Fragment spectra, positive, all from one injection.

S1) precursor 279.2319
Masse 67.055 Int. 64 (C5H7+); Masse 81.070 Int. 94 (C6H9+ loss of C12H22O2); Masse 95.086 Int. 100 (C7H11+ loss of C11H20O2); Masse 107.086 Int. 10 (C8H11+ loss of C10H20O2); Masse 109.101 Int. 35 (C8H13+ loss of C10H18O2); Masse 123.117 Int. 18 (C9H15+ loss of C9H16O2); Masse 135.117 Int. 10 (C10H15+ loss of C8H16O2); Masse 137.133 Int. 12 (C10H17+ loss of C8H14O2); Masse 173.133 Int. 10; Masse 279.232 Int. 18 (precursor)
Annotation: Ion formula C18H31O2+; adduct and structure open. Likely class: Fatty Acyls. Eluted at 5.5 min.

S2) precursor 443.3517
Masse 90.977 Int. 8; Masse 95.086 Int. 13 (C7H11+); Masse 109.101 Int. 10 (C8H13+); Masse 119.086 Int. 13 (C9H11+); Masse 149.096 Int. 24 (C10H13O+); Masse 151.075 Int. 7 (C9H11O2+); Masse 165.091 Int. 100 (C10H13O2+); Masse 166.094 Int. 10; Masse 189.128 Int. 15 (C13H17O+); Masse 203.144 Int. 6 (C14H19O+)
Annotation: Ion formula C29H47O3+; adduct and structure open. Likely class: Prenol lipids. Eluted at 5.4 min.
Candidates, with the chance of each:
13'-carboxy-alpha-tocopherol, Cc1c(C)c2c(c(C)c1O)CCC(C)(CCCC(C)CCCC(C)CCCC(C)C(=O)O)O2 as [M+H-H2O]+ (0.14)
CC(C)=CCCC(C)=CCCC(C)=CCCC(C)(O)CCc1c(C)c(O)c(C)c(C)c1O as [M+H]+ (0.13)
other (0.73)

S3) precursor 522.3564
Masse 60.081 Int. 6 (C3H10N+); Masse 86.097 Int. 17 (C5H12N+); Masse 104.107 Int. 98 (C5H14NO+); Masse 105.110 Int. 5; Masse 125.000 Int. 5 (C2H6O4P+); Masse 184.074 Int. 100 (C5H15NO4P+); Masse 185.077 Int. 4; Masse 504.345 Int. 4; Masse 522.357 Int. 8 (precursor)
Annotation: lysophosphatidylcholine; LPC 18:1; C26H52NO7P; [M+H]+. Double-bond position and branching are not determined. Eluted at 5.5 min.

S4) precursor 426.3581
Masse 60.081 Int. 13 (C3H10N+); Masse 81.070 Int. 7 (C6H9+); Masse 85.029 Int. 100 (C4H5O2+); Masse 95.086 Int. 5 (C7H11+); Masse 109.101 Int. 5 (C8H13+); Masse 149.096 Int. 15 (C10H13O+); Masse 151.076 Int. 6 (C9H11O2+); Masse 165.091 Int. 6 (C10H13O2+); Masse 189.128 Int. 4 (C13H17O+); Masse 426.358 Int. 24 (precursor)
Annotation: Ion formula C25H48NO4+; adduct and structure open. Likely class: Fatty Acyls. Eluted at 5.4 min.

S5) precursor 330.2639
Masse 69.070 Int. 12 (C5H9+); Masse 76.040 Int. 100 (C2H6NO2+); Masse 81.070 Int. 19 (C6H9+); Masse 83.086 Int. 13 (C6H11+); Masse 95.086 Int. 14 (C7H11+); Masse 109.101 Int. 11 (C8H13+); Masse 121.101 Int. 16 (C9H13+); Masse 123.117 Int. 9 (C9H15+); Masse 135.117 Int. 13 (C10H15+ loss of C8H21NO4); Masse 312.254 Int. 12 (C18H34NO3+ loss of H2O)
Annotation: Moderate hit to 3-hydroxyhexadecanoyl glycine, CCCCCCCCCCCCCC(O)CC(=O)NCC(=O)O; C18H35NO4 as [M+H]+. The formula is firmer than the structure. Branching and double-bond position are not determined by this spectrum. Compound class: Organic acids and derivatives / Carboxylic acids and derivatives. Eluted at 5.5 min.

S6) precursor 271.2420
Masse 81.070 Int. 35 (C6H9+ loss of C14H22); Masse 90.977 Int. 38; Masse 95.086 Int. 54 (C7H11+ loss of C13H20); Masse 109.101 Int. 39 (C8H13+ loss of C12H18); Masse 121.101 Int. 33 (C9H13+ loss of C11H18); Masse 135.117 Int. 19 (C10H15+ loss of C10H16); Masse 149.133 Int. 25 (C11H17+ loss of C9H14); Masse 161.133 Int. 25 (C12H17+ loss of C8H14); Masse 163.148 Int. 19 (C12H19+ loss of C8H12); Masse 271.242 Int. 100 (precursor)
Annotation: Ion formula C20H31+; adduct and structure open. Eluted at 5.5 min.

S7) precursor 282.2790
Masse 57.070 Int. 28 (C4H9+); Masse 69.070 Int. 51 (C5H9+); Masse 81.070 Int. 56 (C6H9+); Masse 83.086 Int. 68 (C6H11+ loss of C12H25NO); Masse 95.086 Int. 37 (C7H11+ loss of C11H25NO); Masse 97.101 Int. 35 (C7H13+ loss of C11H23NO); Masse 109.102 Int. 38 (C8H13+ loss of C10H23NO); Masse 166.986 Int. 45; Masse 247.243 Int. 27 (C18H31+ loss of H2O + NH3); Masse 282.279 Int. 100 (precursor)
Annotation: Ion formula C18H36NO+; adduct and structure open. Eluted at 5.5 min.

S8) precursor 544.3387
Masse 86.097 Int. 17 (C5H12N+); Masse 104.107 Int. 100 (C5H14NO+); Masse 105.110 Int. 5; Masse 146.982 Int. 14 (C2H5NaO4P+); Masse 165.091 Int. 4; Masse 339.289 Int. 6 (C21H39O3+); Masse 341.207 Int. 5; Masse 485.264 Int. 16 (C23H43NaO7P+ loss of C3H9N); Masse 486.267 Int. 3; Masse 544.338 Int. 4 (precursor)
Annotation: Lipid LPC 18:1 (C26H52NO7P, [M+Na]+), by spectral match. Belongs to lysophosphatidylcholine. Eluted at 5.4 min.

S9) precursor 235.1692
Masse 57.070 Int. 12 (C4H9+ loss of C11H14O2); Masse 91.888 Int. 8; Masse 95.086 Int. 6 (C7H11+ loss of C8H12O2); Masse 119.086 Int. 8 (C9H11+ loss of C6H12O2); Masse 121.102 Int. 7 (C9H13+ loss of C6H10O2); Masse 172.978 Int. 8; Masse 179.107 Int. 22 (C11H15O2+ loss of C4H8); Masse 189.164 Int. 7 (C14H21+ loss of CH2O2); Masse 217.159 Int. 7 (C15H21O+ loss of H2O); Masse 235.169 Int. 100 (precursor)
Annotation: Ion formula C15H23O2+; adduct and structure open. Eluted at 5.5 min.

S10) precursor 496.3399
Masse 60.081 Int. 4 (C3H10N+); Masse 86.097 Int. 16 (C5H12N+); Masse 104.107 Int. 95 (C5H14NO+); Masse 105.110 Int. 5; Masse 125.000 Int. 5 (C2H6O4P+); Masse 165.091 Int. 8 (C10H13O2+); Masse 184.074 Int. 100 (C5H15NO4P+); Masse 185.077 Int. 6; Masse 299.258 Int. 18 (C18H35O3+ loss of C6H16NO4P); Masse 496.340 Int. 10 (precursor)
Annotation: lysophosphatidylcholine; LPC 16:0; C24H50NO7P; [M+H]+. Branching and the place of the chain on the backbone are not determined. Eluted at 5.4 min.

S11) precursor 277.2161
Masse 67.055 Int. 77 (C5H7+); Masse 81.070 Int. 94 (C6H9+ loss of C12H20O2); Masse 93.070 Int. 52 (C7H9+ loss of C11H20O2); Masse 95.086 Int. 100 (C7H11+ loss of C11H18O2); Masse 107.086 Int. 36 (C8H11+ loss of C10H18O2); Masse 109.101 Int. 36 (C8H13+ loss of C10H16O2); Masse 121.101 Int. 42 (C9H13+ loss of C9H16O2); Masse 123.117 Int. 33 (C9H15+ loss of C9H14O2); Masse 135.117 Int. 53 (C10H15+ loss of C8H14O2); Masse 277.216 Int. 66 (precursor)
Annotation: Ion formula C18H29O2+; adduct and structure open. Likely class: Fatty Acyls. Eluted at 5.6 min.

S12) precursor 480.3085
Masse 62.060 Int. 33 (C2H8NO+); Masse 81.070 Int. 12 (C6H9+); Masse 83.086 Int. 11 (C6H11+); Masse 95.086 Int. 12 (C7H11+); Masse 104.107 Int. 19; Masse 155.010 Int. 13 (C3H8O5P+); Masse 165.091 Int. 27 (C10H13O2+); Masse 308.295 Int. 10 (C20H38NO+ loss of C3H9O6P); Masse 339.290 Int. 100 (C21H39O3+ loss of C2H8NO4P); Masse 340.293 Int. 24
Annotation: lysophosphatidylethanolamine; LPE 18:1; C23H46NO7P; [M+H]+. The chain is known only by its carbons and double bonds. Eluted at 5.4 min.
